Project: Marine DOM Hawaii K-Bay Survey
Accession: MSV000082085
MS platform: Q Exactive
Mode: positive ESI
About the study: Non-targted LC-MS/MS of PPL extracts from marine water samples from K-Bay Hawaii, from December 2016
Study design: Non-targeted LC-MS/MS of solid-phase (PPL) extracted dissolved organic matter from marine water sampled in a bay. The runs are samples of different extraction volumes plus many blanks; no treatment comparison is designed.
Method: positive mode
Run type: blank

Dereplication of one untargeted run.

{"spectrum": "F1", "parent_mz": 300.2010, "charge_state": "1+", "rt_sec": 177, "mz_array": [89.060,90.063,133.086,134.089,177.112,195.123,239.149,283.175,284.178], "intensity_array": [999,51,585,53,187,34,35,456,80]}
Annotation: Best structure, with high confidence: Hexaethylene glycol, OCCOCCOCCOCCOCCOCCO (C12H26O7, [M+NH4]+).
Structure candidates for C12H26O7 [M+NH4]+, most likely first: Hexaethylene glycol, OCCOCCOCCOCCOCCOCCO 0.94 | something else 0.06

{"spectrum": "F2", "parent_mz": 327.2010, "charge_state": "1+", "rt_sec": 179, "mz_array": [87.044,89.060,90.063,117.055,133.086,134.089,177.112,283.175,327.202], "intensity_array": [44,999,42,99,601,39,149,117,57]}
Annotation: The ion is C14H31O8+.

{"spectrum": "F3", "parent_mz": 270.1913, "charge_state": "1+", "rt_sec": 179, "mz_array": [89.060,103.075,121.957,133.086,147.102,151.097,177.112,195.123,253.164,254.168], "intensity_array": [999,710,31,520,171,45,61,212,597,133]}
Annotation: Best structure, with high confidence: 2,5,8,11,14-Pentaoxahexadecan-16-ol, COCCOCCOCCOCCOCCO (C11H24O6, [M+NH4]+). Class: Organooxygen compounds.
Structure candidates for C11H24O6 [M+NH4]+, most likely first: 2,5,8,11,14-Pentaoxahexadecan-16-ol, COCCOCCOCCOCCOCCO 0.94 | something else 0.06

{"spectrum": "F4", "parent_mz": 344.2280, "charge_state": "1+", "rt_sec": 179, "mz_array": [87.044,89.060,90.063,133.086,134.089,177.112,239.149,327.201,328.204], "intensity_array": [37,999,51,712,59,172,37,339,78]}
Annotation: Best structure, with high confidence: heptaethylene glycol, OCCOCCOCCOCCOCCOCCOCCO (C14H30O8, [M+NH4]+). Class: Organooxygen compounds.
Structure candidates for C14H30O8 [M+NH4]+, most likely first: heptaethylene glycol, OCCOCCOCCOCCOCCOCCOCCO 0.96 | something else 0.04

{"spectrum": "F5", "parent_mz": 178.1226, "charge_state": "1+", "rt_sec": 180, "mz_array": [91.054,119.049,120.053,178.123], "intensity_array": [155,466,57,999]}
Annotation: The ion is C11H16NO+.

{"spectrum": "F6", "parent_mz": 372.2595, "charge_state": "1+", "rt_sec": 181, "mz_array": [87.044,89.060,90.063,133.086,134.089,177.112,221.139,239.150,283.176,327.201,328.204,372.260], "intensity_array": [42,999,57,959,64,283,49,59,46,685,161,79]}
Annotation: Ion C16H38NO8+, likely [M+NH4]+ of C16H34O8; structure open.
Structure candidates for C16H34O8 [M+NH4]+, most likely first: CCOCCOCCOCCOCCOCCOCCOCCO 0.20 | something else 0.80

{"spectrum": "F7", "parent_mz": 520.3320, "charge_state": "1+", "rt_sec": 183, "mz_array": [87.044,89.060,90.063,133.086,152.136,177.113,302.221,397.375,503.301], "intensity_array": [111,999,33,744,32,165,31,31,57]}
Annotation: [M+NH4]+, C22H46O12, OCCOCCOCCOCCOCCOCCOCCOCCOCCOCCOCCO, undecaethylene glycol [level 2]

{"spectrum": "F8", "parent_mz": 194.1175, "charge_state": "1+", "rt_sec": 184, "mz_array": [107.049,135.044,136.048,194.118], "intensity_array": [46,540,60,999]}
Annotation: The ion is C11H16NO2+.

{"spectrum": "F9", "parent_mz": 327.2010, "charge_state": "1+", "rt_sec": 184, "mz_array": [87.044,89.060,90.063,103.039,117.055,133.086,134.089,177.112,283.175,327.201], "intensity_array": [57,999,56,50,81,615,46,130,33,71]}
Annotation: The ion is C14H31O8+.

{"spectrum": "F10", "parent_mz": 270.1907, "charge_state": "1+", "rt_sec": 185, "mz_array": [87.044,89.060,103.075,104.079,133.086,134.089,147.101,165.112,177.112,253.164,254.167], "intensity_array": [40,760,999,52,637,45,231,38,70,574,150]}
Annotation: Best structure, with high confidence: 2,5,8,11,14-Pentaoxahexadecan-16-ol, COCCOCCOCCOCCOCCO (C11H24O6, [M+NH4]+).
Structure candidates for C11H24O6 [M+NH4]+, most likely first: 2,5,8,11,14-Pentaoxahexadecan-16-ol, COCCOCCOCCOCCOCCO 0.95 | something else 0.05

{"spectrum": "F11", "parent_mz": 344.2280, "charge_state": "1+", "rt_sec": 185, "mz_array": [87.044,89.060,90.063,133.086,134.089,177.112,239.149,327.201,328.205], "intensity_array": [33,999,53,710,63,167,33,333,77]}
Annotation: Best structure, with high confidence: heptaethylene glycol, OCCOCCOCCOCCOCCOCCOCCO (C14H30O8, [M+NH4]+).
Structure candidates for C14H30O8 [M+NH4]+, most likely first: heptaethylene glycol, OCCOCCOCCOCCOCCOCCOCCO 0.96 | something else 0.04

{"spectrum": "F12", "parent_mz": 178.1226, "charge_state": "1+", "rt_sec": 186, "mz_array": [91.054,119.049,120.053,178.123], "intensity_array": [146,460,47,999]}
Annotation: The ion is C11H16NO+.

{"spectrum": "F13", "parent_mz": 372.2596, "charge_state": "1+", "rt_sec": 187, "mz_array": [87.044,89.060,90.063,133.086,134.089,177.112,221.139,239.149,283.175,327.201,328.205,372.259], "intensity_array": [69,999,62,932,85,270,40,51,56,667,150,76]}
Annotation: Ion C16H38NO8+, likely [M+NH4]+ of C16H34O8; structure open.
Structure candidates for C16H34O8 [M+NH4]+, most likely first: CCOCCOCCOCCOCCOCCOCCOCCO 0.20 | something else 0.80

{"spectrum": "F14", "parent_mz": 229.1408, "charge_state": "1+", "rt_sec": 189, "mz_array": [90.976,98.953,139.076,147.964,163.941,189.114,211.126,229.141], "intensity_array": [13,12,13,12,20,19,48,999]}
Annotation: No confident match or formula.

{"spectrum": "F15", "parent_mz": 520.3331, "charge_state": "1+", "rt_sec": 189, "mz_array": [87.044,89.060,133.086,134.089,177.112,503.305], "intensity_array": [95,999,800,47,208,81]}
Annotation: C22H46O12, seen as [M+NH4]+. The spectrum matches undecaethylene glycol, OCCOCCOCCOCCOCCOCCOCCOCCOCCOCCOCCO (MSI level 2).

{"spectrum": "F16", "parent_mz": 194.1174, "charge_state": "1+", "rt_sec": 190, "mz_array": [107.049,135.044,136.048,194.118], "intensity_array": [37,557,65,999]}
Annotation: The ion is C11H16NO2+.

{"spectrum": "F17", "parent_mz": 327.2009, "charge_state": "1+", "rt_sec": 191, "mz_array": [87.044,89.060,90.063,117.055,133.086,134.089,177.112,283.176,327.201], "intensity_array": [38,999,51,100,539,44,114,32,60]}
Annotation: The ion is C14H31O8+.

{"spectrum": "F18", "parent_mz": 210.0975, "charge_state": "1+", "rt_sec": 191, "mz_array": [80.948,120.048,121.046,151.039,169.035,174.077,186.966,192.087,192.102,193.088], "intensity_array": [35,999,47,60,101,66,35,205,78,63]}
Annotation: Not annotated.

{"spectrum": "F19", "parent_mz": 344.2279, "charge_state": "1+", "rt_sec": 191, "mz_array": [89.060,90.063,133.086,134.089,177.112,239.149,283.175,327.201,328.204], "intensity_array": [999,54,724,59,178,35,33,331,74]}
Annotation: Best structure, with high confidence: heptaethylene glycol, OCCOCCOCCOCCOCCOCCOCCO (C14H30O8, [M+NH4]+).
Structure candidates for C14H30O8 [M+NH4]+, most likely first: heptaethylene glycol, OCCOCCOCCOCCOCCOCCOCCO 0.96 | something else 0.04

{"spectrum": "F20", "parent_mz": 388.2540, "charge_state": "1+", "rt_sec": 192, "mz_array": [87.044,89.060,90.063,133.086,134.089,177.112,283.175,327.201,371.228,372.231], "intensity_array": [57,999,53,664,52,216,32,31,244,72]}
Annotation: Best structure, with high confidence: Octaethylene glycol, OCCOCCOCCOCCOCCOCCOCCOCCO (C16H34O9, [M+NH4]+).
Structure candidates for C16H34O9 [M+NH4]+, most likely first: Octaethylene glycol, OCCOCCOCCOCCOCCOCCOCCOCCO 0.90 | something else 0.10

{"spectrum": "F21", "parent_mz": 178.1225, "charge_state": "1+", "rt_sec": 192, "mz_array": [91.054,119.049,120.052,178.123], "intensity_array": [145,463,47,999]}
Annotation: The ion is C11H16NO+.

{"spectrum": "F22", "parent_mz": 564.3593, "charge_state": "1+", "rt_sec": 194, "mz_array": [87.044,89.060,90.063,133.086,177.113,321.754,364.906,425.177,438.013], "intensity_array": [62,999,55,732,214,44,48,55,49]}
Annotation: Best structure, with high confidence: dodecaethylene glycol, OCCOCCOCCOCCOCCOCCOCCOCCOCCOCCOCCOCCO (C24H50O13, [M+NH4]+). Class: Organooxygen compounds.
Structure candidates for C24H50O13 [M+NH4]+, most likely first: dodecaethylene glycol, OCCOCCOCCOCCOCCOCCOCCOCCOCCOCCOCCOCCO 0.96 | something else 0.04

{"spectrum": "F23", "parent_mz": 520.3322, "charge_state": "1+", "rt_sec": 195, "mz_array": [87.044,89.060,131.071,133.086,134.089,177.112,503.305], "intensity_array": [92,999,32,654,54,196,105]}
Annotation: Putatively undecaethylene glycol (C22H46O12, [M+NH4]+): OCCOCCOCCOCCOCCOCCOCCOCCOCCOCCOCCO

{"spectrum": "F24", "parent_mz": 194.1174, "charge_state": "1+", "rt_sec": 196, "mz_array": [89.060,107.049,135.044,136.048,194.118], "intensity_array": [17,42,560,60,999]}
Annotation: The ion is C11H16NO2+.

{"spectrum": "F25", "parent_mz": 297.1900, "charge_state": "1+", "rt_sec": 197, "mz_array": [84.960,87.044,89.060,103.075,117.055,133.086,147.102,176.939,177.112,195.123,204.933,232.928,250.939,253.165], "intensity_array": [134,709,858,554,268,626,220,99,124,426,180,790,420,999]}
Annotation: Ion C13H29O7+, likely [M+H]+ of C13H28O7; structure open. Class: Organooxygen compounds.
Structure candidates for C13H28O7 [M+H]+, most likely first: OCCCOCCOCCOCCOCCOCCO 0.14 | hexaethylene glycol monomethyl ether, COCCOCCOCCOCCOCCOCCO 0.12 | CC(CO)OCCOCCOCCOCCOCCO (in silico) 0.08 | CC(O)COCCOCCOCCOCCOCCO 0.07 | something else 0.59

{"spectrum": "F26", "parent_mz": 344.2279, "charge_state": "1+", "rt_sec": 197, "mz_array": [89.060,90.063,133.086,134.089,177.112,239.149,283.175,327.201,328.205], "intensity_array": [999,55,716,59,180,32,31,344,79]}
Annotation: Best structure, with high confidence: heptaethylene glycol, OCCOCCOCCOCCOCCOCCOCCO (C14H30O8, [M+NH4]+).
Structure candidates for C14H30O8 [M+NH4]+, most likely first: heptaethylene glycol, OCCOCCOCCOCCOCCOCCOCCO 0.96 | something else 0.04

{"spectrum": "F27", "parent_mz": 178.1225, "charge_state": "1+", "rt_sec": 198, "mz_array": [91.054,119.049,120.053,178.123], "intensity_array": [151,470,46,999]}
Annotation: The ion is C11H16NO+.

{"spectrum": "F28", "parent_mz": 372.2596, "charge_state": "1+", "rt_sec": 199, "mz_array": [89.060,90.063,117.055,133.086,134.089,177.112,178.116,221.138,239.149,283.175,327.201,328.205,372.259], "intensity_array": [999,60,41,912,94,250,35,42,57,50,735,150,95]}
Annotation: Ion C16H38NO8+, likely [M+NH4]+ of C16H34O8; structure open.
Structure candidates for C16H34O8 [M+NH4]+, most likely first: CCOCCOCCOCCOCCOCCOCCOCCO 0.20 | something else 0.80

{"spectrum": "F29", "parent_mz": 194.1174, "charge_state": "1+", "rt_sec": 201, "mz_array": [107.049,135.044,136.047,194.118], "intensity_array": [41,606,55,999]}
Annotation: The ion is C11H16NO2+.

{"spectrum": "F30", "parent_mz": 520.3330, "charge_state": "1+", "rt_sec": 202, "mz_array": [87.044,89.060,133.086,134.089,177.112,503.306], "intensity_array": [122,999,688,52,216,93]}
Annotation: undecaethylene glycol, C22H46O12, [M+NH4]+, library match (level 2). SMILES OCCOCCOCCOCCOCCOCCOCCOCCOCCOCCOCCO Stereochemistry is not determined.
